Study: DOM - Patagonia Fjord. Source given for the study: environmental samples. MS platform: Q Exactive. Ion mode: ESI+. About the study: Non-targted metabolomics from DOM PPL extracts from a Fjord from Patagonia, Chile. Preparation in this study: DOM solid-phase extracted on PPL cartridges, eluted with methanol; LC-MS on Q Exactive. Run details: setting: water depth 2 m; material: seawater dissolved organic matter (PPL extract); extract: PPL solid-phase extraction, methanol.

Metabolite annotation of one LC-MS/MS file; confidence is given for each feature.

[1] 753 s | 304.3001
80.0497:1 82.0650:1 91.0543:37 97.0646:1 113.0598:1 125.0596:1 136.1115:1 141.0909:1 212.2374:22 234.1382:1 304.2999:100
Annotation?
Fragments: 212.2374 C14H30N+, 91.0543 C7H7+. The ion is C21H38N+. Class: Benzene and substituted derivatives.

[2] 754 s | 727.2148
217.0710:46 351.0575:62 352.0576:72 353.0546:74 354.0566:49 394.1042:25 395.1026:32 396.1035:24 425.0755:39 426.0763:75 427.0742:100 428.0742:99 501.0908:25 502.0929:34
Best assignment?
Unassigned.

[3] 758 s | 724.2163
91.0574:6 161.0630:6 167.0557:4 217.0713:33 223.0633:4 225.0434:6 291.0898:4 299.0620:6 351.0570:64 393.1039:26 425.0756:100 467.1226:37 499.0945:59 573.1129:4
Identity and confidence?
No confident match or formula.

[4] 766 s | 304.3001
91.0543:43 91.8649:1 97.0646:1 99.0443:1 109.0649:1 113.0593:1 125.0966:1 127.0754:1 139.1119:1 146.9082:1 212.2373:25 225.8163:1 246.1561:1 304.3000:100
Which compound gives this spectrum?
Main product ions: 212.2373 C14H30N+, 91.0543 C7H7+. [M]+ of C21H38N: Benzododecinium, CCCCCCCCCCCC[N+](C)(C)Cc1ccccc1, or an isomer much like it. Class: Benzene and substituted derivatives.
Chance of each structure for C21H38N [M]+: Benzododecinium, CCCCCCCCCCCC[N+](C)(C)Cc1ccccc1 (0.96) | something else (0.04)

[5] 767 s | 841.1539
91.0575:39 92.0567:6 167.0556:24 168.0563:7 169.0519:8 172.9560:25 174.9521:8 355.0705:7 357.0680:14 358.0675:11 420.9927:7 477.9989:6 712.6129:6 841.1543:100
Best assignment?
Unassigned.

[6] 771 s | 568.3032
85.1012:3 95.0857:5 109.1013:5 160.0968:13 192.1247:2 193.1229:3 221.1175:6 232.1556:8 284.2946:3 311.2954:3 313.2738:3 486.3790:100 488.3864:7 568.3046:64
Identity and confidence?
Not annotated.

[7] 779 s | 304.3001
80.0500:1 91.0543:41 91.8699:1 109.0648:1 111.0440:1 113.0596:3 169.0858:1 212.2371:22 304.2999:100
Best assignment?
Fragment formulas: 212.2371 C14H30N+, 91.0543 C7H7+. [M]+ of C21H38N: Benzododecinium, CCCCCCCCCCCC[N+](C)(C)Cc1ccccc1, or an isomer much like it. Class: Benzene and substituted derivatives.
Chance of each structure for C21H38N [M]+: Benzododecinium, CCCCCCCCCCCC[N+](C)(C)Cc1ccccc1 (0.97) | something else (0.03)

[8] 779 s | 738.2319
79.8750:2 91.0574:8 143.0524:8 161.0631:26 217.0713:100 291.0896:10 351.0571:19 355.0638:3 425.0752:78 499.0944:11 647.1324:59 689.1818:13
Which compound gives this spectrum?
Unknown.

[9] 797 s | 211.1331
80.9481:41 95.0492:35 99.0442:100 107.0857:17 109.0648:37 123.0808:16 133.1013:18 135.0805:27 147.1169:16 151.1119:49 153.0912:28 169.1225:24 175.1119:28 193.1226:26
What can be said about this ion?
Peaks explained: 151.1119 C10H15O+, 99.0442 C5H7O2+. The ion is C12H19O3+.

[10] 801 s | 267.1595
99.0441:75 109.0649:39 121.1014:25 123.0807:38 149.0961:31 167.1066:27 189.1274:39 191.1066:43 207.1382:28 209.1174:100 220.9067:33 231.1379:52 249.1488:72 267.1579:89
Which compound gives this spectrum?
Fragment formulas: 249.1488 C15H21O3+, 231.1379 C15H19O2+, 209.1174 C12H17O3+, 99.0441 C5H7O2+. The ion is C15H23O4+.

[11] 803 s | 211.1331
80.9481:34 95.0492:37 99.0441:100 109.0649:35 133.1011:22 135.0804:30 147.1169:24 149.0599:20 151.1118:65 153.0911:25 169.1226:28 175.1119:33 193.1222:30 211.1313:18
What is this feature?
Main product ions: 151.1118 C10H15O+, 99.0441 C5H7O2+, 95.0492 C6H7O+. The ion is C12H19O3+.

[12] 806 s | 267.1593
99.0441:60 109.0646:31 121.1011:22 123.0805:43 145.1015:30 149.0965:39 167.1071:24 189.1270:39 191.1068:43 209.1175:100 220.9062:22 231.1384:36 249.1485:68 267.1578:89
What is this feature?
Peaks explained: 249.1485 C15H21O3+, 209.1175 C12H17O3+. The ion is C15H23O4+.

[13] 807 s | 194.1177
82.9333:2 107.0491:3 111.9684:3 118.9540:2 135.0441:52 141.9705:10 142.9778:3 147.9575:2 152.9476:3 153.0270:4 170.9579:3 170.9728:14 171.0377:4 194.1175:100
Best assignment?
Peaks explained: 135.0441 C8H7O2+, 107.0491 C7H7O+. The ion is C11H16NO2+.
Chance of each structure for C11H16NO2 [M]+: (4-carboxyphenyl)methyl-trimethylazanium, C[N+](C)(C)Cc1ccc(C(=O)O)cc1 (0.49) | something else (0.51)

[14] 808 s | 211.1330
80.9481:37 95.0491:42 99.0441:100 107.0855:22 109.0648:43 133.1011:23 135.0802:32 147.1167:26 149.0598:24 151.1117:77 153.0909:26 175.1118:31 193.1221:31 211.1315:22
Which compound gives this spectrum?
Main product ions: 151.1117 C10H15O+, 109.0648 C7H9O+, 99.0441 C5H7O2+, 95.0491 C6H7O+. The ion is C12H19O3+.

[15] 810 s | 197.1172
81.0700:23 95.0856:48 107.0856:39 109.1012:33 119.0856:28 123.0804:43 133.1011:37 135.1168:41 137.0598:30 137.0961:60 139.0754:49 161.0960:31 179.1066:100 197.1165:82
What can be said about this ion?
Fragment formulas: 179.1066 C11H15O2+, 139.0754 C8H11O2+, 137.0961 C9H13O+. C11H17O3+; most likely C11H16O3 as [M+H]+. No structure assigned.
Chance of each structure for C11H16O3 [M+H]+: Loliolide, CC1(C)CC(O)CC2(C)OC(=O)C=C12 (0.15) | something else (0.85)

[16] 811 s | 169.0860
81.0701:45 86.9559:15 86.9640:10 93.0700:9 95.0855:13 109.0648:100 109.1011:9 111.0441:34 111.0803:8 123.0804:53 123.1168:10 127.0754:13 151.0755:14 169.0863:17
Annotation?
Main product ions: 151.0755 C9H11O2+, 111.0441 C6H7O2+, 109.0648 C7H9O+, 81.0701 C6H9+. The ion is C9H13O3+.
Chance of each structure for C9H12O3 [M+H]+: 3-methyl-2-(3-oxobutyl)-2H-furan-5-one, CC(=O)CCC1OC(=O)C=C1C (0.18) | Epoxyoxophorone, CC1(C)CC(=O)C2OC2(C)C1=O (0.04) | 2-(3-oxobutyl)cyclopentane-1,3-dione, CC(=O)CCC1C(=O)CCC1=O (0.03) | CC(=O)CCC1=C(C)COC1=O (in silico) (0.03) | something else (0.72)

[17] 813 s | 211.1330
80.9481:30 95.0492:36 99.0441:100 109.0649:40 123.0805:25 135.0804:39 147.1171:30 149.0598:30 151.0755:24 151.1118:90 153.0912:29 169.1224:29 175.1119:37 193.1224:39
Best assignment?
Main product ions: 151.1118 C10H15O+, 109.0649 C7H9O+, 99.0441 C5H7O2+. The ion is C12H19O3+.

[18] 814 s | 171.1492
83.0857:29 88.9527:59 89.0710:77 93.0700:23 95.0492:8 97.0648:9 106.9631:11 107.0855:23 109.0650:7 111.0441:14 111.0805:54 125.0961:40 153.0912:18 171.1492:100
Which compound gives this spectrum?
Peaks explained: 125.0961 C8H13O+, 111.0805 C7H11O+, 107.0855 C8H11+, 93.0700 C7H9+, 89.0710 C3H9N2O+, 83.0857 C6H11+. C9H19N2O+; most likely C9H18N2O as [M+H]+. No structure assigned.

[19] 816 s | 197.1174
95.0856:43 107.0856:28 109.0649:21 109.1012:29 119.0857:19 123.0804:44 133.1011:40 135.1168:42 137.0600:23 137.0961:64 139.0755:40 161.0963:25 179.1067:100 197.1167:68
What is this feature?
C11H17O3+; most likely C11H16O3 as [M+H]+. No structure assigned.
Chance of each structure for C11H16O3 [M+H]+: Loliolide, CC1(C)CC(O)CC2(C)OC(=O)C=C12 (0.15) | something else (0.85)

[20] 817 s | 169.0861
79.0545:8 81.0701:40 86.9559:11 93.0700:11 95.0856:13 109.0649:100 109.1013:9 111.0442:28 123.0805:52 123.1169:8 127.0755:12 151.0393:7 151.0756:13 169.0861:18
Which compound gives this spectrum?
Fragments: 111.0442 C6H7O2+, 109.0649 C7H9O+, 81.0701 C6H9+. The ion is C9H13O3+.

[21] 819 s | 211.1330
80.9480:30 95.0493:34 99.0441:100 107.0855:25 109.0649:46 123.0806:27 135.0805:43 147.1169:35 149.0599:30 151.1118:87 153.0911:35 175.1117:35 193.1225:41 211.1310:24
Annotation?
Assigned ions: 151.1118 C10H15O+, 109.0649 C7H9O+, 99.0441 C5H7O2+. The ion is C12H19O3+.

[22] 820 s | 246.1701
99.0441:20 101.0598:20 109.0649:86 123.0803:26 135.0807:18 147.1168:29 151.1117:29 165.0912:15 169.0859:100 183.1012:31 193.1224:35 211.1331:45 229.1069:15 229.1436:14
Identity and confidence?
Assigned ions: 169.0859 C9H13O3+, 109.0649 C7H9O+. The ion is C12H24NO4+.

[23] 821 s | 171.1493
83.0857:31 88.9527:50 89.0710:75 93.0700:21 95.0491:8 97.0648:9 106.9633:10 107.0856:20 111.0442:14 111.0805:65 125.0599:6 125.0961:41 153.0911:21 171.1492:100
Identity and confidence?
Fragment formulas: 125.0961 C8H13O+, 111.0805 C7H11O+, 107.0856 C8H11+, 93.0700 C7H9+, 89.0710 C3H9N2O+, 83.0857 C6H11+. C9H19N2O+; most likely C9H18N2O as [M+H]+. No structure assigned.

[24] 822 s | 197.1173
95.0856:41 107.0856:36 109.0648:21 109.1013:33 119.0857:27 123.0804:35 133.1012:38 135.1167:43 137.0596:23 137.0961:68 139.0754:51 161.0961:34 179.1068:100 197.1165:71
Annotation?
Fragments: 179.1068 C11H15O2+, 137.0961 C9H13O+. C11H17O3+; most likely C11H16O3 as [M+H]+. No structure assigned.
Chance of each structure for C11H16O3 [M+H]+: Loliolide, CC1(C)CC(O)CC2(C)OC(=O)C=C12 (0.15) | something else (0.85)

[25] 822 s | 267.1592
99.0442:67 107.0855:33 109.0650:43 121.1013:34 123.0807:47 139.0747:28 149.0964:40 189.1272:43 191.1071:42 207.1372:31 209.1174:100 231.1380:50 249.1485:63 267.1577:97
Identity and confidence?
Peaks explained: 249.1485 C15H21O3+, 231.1380 C15H19O2+, 209.1174 C12H17O3+, 189.1272 C13H17O+, 109.0650 C7H9O+, 99.0442 C5H7O2+. The ion is C15H23O4+.

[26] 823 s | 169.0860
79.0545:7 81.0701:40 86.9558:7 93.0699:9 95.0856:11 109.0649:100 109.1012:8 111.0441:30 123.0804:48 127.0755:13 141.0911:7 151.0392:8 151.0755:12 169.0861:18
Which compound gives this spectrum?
Main product ions: 109.0649 C7H9O+, 81.0701 C6H9+. The ion is C9H13O3+.

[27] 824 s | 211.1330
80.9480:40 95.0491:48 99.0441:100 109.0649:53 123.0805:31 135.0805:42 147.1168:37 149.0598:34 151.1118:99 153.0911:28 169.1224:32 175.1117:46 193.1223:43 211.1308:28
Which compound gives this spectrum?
Fragment formulas: 151.1118 C10H15O+, 109.0649 C7H9O+, 99.0441 C5H7O2+, 95.0491 C6H7O+. The ion is C12H19O3+. Possibly an in-source product of 22.

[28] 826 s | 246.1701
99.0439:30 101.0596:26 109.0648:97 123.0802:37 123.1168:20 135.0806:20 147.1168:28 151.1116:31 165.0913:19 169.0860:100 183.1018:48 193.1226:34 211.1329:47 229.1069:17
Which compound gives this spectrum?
Fragments: 211.1329 C12H19O3+, 183.1018 C10H15O3+, 169.0860 C9H13O3+, 109.0648 C7H9O+. The ion is C12H24NO4+.

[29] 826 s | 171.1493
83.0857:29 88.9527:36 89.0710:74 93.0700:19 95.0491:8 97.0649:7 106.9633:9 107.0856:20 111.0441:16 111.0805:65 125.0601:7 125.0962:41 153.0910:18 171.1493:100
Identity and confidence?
Assigned ions: 125.0962 C8H13O+, 111.0805 C7H11O+, 107.0856 C8H11+, 93.0700 C7H9+, 89.0710 C3H9N2O+, 83.0857 C6H11+. C9H19N2O+; most likely C9H18N2O as [M+H]+. No structure assigned.

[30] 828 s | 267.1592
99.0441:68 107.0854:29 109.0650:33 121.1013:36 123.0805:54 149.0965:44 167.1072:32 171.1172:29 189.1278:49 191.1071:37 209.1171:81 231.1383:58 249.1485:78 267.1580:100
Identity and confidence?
Peaks explained: 249.1485 C15H21O3+, 231.1383 C15H19O2+, 209.1171 C12H17O3+, 189.1278 C13H17O+, 149.0965 C10H13O+, 99.0441 C5H7O2+. The ion is C15H23O4+.
